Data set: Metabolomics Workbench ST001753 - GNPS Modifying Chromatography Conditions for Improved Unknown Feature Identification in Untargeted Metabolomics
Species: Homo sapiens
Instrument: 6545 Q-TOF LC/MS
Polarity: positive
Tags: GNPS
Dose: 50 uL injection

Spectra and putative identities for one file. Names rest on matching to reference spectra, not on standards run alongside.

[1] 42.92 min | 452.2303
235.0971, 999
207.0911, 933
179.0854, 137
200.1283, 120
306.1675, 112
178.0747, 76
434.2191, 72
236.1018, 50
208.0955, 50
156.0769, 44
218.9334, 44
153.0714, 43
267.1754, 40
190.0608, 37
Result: Formula C24H29N5O4, ion [M+H]+. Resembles Valeryl-4-hydroxyvalsartan (CC(O)CCC(=O)N(Cc1ccc(-c2ccccc2-c2nn[nH]n2)cc1)C(C(=O)O)C(C)C) but not peak for peak; possibly an isomer. Class: Organic acids and derivatives / Carboxylic acids and derivatives.
Peak assignments: 434.2191 = C24H28N5O3+ (loss of H2O); 306.1675 = C15H22N4O3+•; 207.0911 = C14H11N2+; 200.1283 = C10H18NO3+; 190.0608 = C9H8N3O2+; 179.0854 = C14H11+

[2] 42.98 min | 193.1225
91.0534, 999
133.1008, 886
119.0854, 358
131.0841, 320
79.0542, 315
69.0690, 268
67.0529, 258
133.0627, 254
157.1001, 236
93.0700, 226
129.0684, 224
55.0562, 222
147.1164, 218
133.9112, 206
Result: Ion formula C12H17O2+; adduct and structure open. (p = 1.00).
Peak assignments: 157.1001 = C12H13+ (loss of 2 H2O); 147.1164 = C11H15+ (loss of CH2O2); 133.1008 = C10H13+ (loss of C2H4O2); 119.0854 = C9H11+ (loss of C3H6O2); 93.0700 = C7H9+ (loss of C5H8O2); 91.0534 = C7H7+ (loss of C5H10O2); 79.0542 = C6H7+ (loss of C6H10O2); 69.0690 = C5H9+ (loss of C7H8O2)

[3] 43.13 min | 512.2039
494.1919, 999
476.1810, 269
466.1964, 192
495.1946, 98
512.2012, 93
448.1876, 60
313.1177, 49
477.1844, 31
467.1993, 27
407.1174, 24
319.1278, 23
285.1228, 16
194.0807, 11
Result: Likely formula C26H29N3O8 ([M+H]+, ion C26H30N3O8+). (p = 0.71).
Peak assignments: 512.2012 = precursor; 494.1919 = C26H28N3O7+ (loss of H2O); 476.1810 = C26H26N3O6+ (loss of 2 H2O); 466.1964 = C25H28N3O6+ (loss of CH2O2); 448.1876 = C25H26N3O5+ (loss of CH2O2 + H2O); 313.1177 = C17H17N2O4+ (loss of C9H13NO4)

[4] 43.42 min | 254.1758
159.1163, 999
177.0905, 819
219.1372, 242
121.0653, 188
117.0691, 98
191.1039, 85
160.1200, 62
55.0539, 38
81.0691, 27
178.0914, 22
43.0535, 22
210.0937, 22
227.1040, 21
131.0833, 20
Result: Likely formula C14H20O3 ([M+NH4]+, ion C14H24NO3+). Class: Prenol lipids. (p = 0.96).
Peak assignments: 219.1372 = C14H19O2+ (loss of H2O + NH3); 177.0905 = C11H13O2+ (loss of C3H11NO); 159.1163 = C12H15+ (loss of C2H9NO3); 121.0653 = C8H9O+ (loss of C6H15NO2); 117.0691 = C9H9+ (loss of C5H15NO3)

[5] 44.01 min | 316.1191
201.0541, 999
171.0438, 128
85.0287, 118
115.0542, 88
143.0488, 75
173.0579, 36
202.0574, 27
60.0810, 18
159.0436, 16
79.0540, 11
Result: Ion formula C17H18NO5+; adduct and structure open. Class: Benzodioxoles. (p = 1.00).
Peak assignments: 201.0541 = C12H9O3+ (loss of C5H9NO2); 171.0438 = C11H7O2+ (loss of C6H11NO3); 143.0488 = C10H7O+ (loss of C7H11NO4); 115.0542 = C9H7+; 85.0287 = C4H5O2+

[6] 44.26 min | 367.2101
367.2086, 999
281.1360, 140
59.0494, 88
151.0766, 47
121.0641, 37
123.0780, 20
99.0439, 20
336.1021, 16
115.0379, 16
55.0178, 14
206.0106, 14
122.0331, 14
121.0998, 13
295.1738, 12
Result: Ion formula C18H32NaO6+; adduct and structure open. (p = 0.93).
Possible structures for C18H32O6 [M+Na]+ (probability): 2-(2-dodecanoyloxypropanoyloxy)propanoic acid, CCCCCCCCCCCC(=O)OC(C)C(=O)OC(C)C(=O)O: 10%; something else: 90%
Peak assignments: 367.2086 = precursor; 281.1360 = C13H22NaO5+ (loss of C5H10O); 123.0780 = C6H12NaO+; 121.0641 = C8H9O+; 115.0379 = C5H7O3+; 99.0439 = C5H7O2+; 59.0494 = C3H7O+; 55.0178 = C3H3O+

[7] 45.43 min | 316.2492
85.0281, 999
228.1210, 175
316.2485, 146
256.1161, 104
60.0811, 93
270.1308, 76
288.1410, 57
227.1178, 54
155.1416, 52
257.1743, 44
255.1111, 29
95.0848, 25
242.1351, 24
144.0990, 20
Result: acylcarnitine; CAR 10:0; C17H33NO4; [M+H]+. The spectrum gives chain length, not branching or attachment site.
Peak assignments: 316.2485 = precursor; 257.1743 = C14H25O4+ (loss of C3H9N); 85.0281 = C4H5O2+; 60.0811 = C3H10N+

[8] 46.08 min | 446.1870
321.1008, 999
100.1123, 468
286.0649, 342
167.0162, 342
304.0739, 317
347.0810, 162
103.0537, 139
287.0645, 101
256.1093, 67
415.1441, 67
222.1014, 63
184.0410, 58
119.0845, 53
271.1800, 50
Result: Likely formula C21H27N5O4S ([M+H]+, ion C21H28N5O4S+). Class: Benzene and substituted derivatives. (p = 0.91).
Peak assignments: 415.1441 = C20H23N4O4S+ (loss of CH5N); 347.0810 = C15H15N4O4S+ (loss of C6H13N); 321.1008 = C14H17N4O3S+ (loss of C7H11NO); 304.0739 = C14H14N3O3S+ (loss of C7H14N2O); 287.0645 = C12H9N5O4+•; 286.0649 = C14H12N3O2S+ (loss of C7H16N2O2); 271.1800 = C17H23N2O+ (loss of C4H5N3O3S); 167.0162 = C8H7O2S+; 119.0845 = C9H11+; 103.0537 = C8H7+; 100.1123 = C6H14N+

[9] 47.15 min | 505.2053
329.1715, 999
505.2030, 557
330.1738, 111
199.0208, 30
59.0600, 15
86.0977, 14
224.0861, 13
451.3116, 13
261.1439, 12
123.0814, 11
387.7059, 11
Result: Likely formula C24H34O10 ([M+Na]+, ion C24H34NaO10+). (p = 0.93).
Peak assignments: 505.2030 = precursor; 329.1715 = C18H26NaO4+ (loss of C6H8O6)

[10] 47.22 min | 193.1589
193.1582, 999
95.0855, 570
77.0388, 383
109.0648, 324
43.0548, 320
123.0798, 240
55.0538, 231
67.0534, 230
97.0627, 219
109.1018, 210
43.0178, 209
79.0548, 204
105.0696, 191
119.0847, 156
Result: Ion formula C13H21O+; adduct and structure open. (p = 1.00).
Possible structures for C13H20O [M+H]+ (probability): Damascone, CC=CC(=O)C1=C(C)CCCC1(C)C: 10%; 2,2,4,7a-tetramethyl-1,3,6,7-tetrahydroinden-5-one, CC1=C2CC(C)(C)CC2(C)CCC1=O: 7%; Ionone, CC(=O)C=CC1C(C)=CCCC1(C)C: 4%; 5,8-Megastigmadien-4-one, CC=CCC1=C(C)C(=O)CCC1(C)C: 4%; something else: 75%
Peak assignments: 193.1582 = precursor; 123.0798 = C8H11O+ (loss of C5H10); 119.0847 = C9H11+ (loss of C4H10O); 109.1018 = C8H13+ (loss of C5H8O); 109.0648 = C7H9O+ (loss of C6H12); 105.0696 = C8H9+ (loss of C5H12O); 95.0855 = C7H11+ (loss of C6H10O); 79.0548 = C6H7+ (loss of C7H14O); 77.0388 = C6H5+ (loss of C7H16O); 67.0534 = C5H7+ (loss of C8H14O); 55.0538 = C4H7+ (loss of C9H14O); 43.0548 = C3H7+ (loss of C10H14O); 43.0178 = C2H3O+ (loss of C11H18)

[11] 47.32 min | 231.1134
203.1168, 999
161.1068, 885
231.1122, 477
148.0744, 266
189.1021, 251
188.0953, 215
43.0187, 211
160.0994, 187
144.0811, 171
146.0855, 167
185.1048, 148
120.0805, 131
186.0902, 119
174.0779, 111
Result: Likely formula C13H14N2O2 ([M+H]+, ion C13H15N2O2+). (p = 0.93).
Peak assignments: 231.1122 = precursor; 203.1168 = C12H15N2O+ (loss of CO); 189.1021 = C11H13N2O+ (loss of C2H2O); 186.0902 = C12H12NO+ (loss of CH3NO); 174.0779 = C10H10N2O+•; 161.1068 = C10H13N2+ (loss of C3H2O2); 160.0994 = C10H12N2+•; 144.0811 = C10H10N+ (loss of C3H5NO2); 120.0805 = C8H10N+ (loss of C5H5NO2); 43.0187 = C2H3O+ (loss of C11H12N2O)

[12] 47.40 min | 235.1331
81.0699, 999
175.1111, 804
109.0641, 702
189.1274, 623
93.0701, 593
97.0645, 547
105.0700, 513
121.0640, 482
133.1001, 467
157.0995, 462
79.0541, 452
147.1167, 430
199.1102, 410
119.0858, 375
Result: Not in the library, but it fragments like Rupestonic acid (C=C(C(=O)O)C1CCC(C)C2CC(=O)C(C)=C2C1) offset by -14.0157 = -CH2. Formula C14H18O3, [M+H]+. Treat the relationship as a lead only.
Peak assignments: 189.1274 = C13H17O+ (loss of CH2O2); 175.1111 = C12H15O+ (loss of C2H4O2); 147.1167 = C11H15+ (loss of C3H4O3); 133.1001 = C10H13+ (loss of C4H6O3); 121.0640 = C8H9O+ (loss of C6H10O2); 119.0858 = C9H11+ (loss of C5H8O3); 109.0641 = C7H9O+ (loss of C7H10O2); 105.0700 = C8H9+ (loss of C6H10O3); 97.0645 = C6H9O+ (loss of C8H10O2); 93.0701 = C7H9+ (loss of C7H10O3); 81.0699 = C6H9+ (loss of C8H10O3); 79.0541 = C6H7+ (loss of C8H12O3)

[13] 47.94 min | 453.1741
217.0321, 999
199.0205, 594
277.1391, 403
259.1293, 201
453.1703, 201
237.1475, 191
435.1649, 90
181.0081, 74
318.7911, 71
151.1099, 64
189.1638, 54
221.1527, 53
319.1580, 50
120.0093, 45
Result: Ion formula C20H30NaO10+; adduct and structure open. (p = 0.96).
Peak assignments: 453.1703 = precursor; 259.1293 = C14H20NaO3+ (loss of C6H10O7); 237.1475 = C14H21O3+; 221.1527 = C14H21O2+; 217.0321 = C6H10NaO7+; 199.0205 = C6H8NaO6+; 189.1638 = C14H21+; 151.1099 = C8H16NaO+

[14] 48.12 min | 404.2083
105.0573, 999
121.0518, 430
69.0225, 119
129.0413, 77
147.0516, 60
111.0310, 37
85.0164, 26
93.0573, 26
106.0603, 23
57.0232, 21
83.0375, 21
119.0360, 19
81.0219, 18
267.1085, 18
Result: No annotation.

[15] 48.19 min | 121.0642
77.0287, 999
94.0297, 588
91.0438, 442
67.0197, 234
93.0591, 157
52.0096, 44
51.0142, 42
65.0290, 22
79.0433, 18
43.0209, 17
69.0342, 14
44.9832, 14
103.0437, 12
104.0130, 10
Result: Not annotated.

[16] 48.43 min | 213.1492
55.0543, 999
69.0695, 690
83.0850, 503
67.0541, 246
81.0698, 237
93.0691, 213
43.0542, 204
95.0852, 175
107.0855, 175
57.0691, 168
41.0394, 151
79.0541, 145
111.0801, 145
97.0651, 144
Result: Ion formula C12H21O3+; adduct and structure open. (p = 1.00).
Peak assignments: 111.0801 = C7H11O+ (loss of C5H10O2); 107.0855 = C8H11+ (loss of C4H10O3); 97.0651 = C6H9O+ (loss of C6H12O2); 95.0852 = C7H11+ (loss of C5H10O3); 93.0691 = C7H9+ (loss of C5H12O3); 83.0850 = C6H11+ (loss of C6H10O3); 81.0698 = C6H9+ (loss of C6H12O3); 79.0541 = C6H7+ (loss of C6H14O3); 69.0695 = C5H9+ (loss of C7H12O3); 67.0541 = C5H7+ (loss of C7H14O3); 57.0691 = C4H9+ (loss of C8H12O3); 55.0543 = C4H7+ (loss of C8H14O3); 43.0542 = C3H7+ (loss of C9H14O3); 41.0394 = C3H5+ (loss of C9H16O3)

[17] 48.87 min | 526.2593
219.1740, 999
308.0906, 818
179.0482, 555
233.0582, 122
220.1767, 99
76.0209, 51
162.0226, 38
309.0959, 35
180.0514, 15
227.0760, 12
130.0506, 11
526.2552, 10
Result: Likely formula C25H39N3O7S ([M+H]+, ion C25H40N3O7S+). Class: Carboxylic acids and derivatives. (p = 0.95).
Possible structures for C25H39N3O7S [M+H]+ (probability): CC(C)(C)c1cc(CSCC(NC(=O)CCC(N)C(=O)O)C(=O)NCC(=O)O)cc(C(C)(C)C)c1O: 30%; something else: 70%
Peak assignments: 526.2552 = precursor; 308.0906 = C10H18N3O6S+; 233.0582 = C8H13N2O4S+; 219.1740 = C15H23O+; 76.0209 = C2H6NS+

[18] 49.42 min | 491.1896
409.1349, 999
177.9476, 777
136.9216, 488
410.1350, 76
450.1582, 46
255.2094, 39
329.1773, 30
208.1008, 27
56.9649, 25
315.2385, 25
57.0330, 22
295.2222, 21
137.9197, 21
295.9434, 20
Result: No annotation.

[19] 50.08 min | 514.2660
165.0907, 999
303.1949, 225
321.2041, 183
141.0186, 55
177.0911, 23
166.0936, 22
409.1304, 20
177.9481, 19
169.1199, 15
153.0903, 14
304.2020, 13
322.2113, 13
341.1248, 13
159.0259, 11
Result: Likely formula C25H36O10 ([M+NH4]+, ion C25H40NO10+). Class: Organooxygen compounds. (p = 0.99).
Possible structures for C25H36O10 [M+NH4]+ (probability): alpha-CMBHC glucuronide, Cc1c(C)c2c(c(C)c1OC1OC(C(=O)O)C(O)C(O)C1O)CCC(C)(CCCC(C)C(=O)O)O2: 16%; something else: 84%
Peak assignments: 303.1949 = C19H27O3+; 165.0907 = C10H13O2+; 141.0186 = C6H5O4+

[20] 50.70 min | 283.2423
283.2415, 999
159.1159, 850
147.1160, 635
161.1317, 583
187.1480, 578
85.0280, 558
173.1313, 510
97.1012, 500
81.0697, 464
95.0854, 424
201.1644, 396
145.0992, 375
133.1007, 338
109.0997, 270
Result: Ion formula C21H31+; adduct and structure open. (p = 0.95).
Possible structures for C21H34O2 [M+H-2H2O]+ (probability): C=CC1CCC2C3C(O)CC4CC(O)CCC4(C)C3CCC12C: 15%; C=CC1CCC2C3CCC4CC(O)CCC4(C)C3CC(O)C12C: 9%; something else: 76%
Peak assignments: 283.2415 = precursor; 201.1644 = C15H21+ (loss of C6H10); 187.1480 = C14H19+ (loss of C7H12); 161.1317 = C12H17+ (loss of C9H14); 159.1159 = C12H15+ (loss of C9H16); 147.1160 = C11H15+ (loss of C10H16); 133.1007 = C10H13+ (loss of C11H18); 97.1012 = C7H13+ (loss of C14H18); 95.0854 = C7H11+ (loss of C14H20); 81.0697 = C6H9+
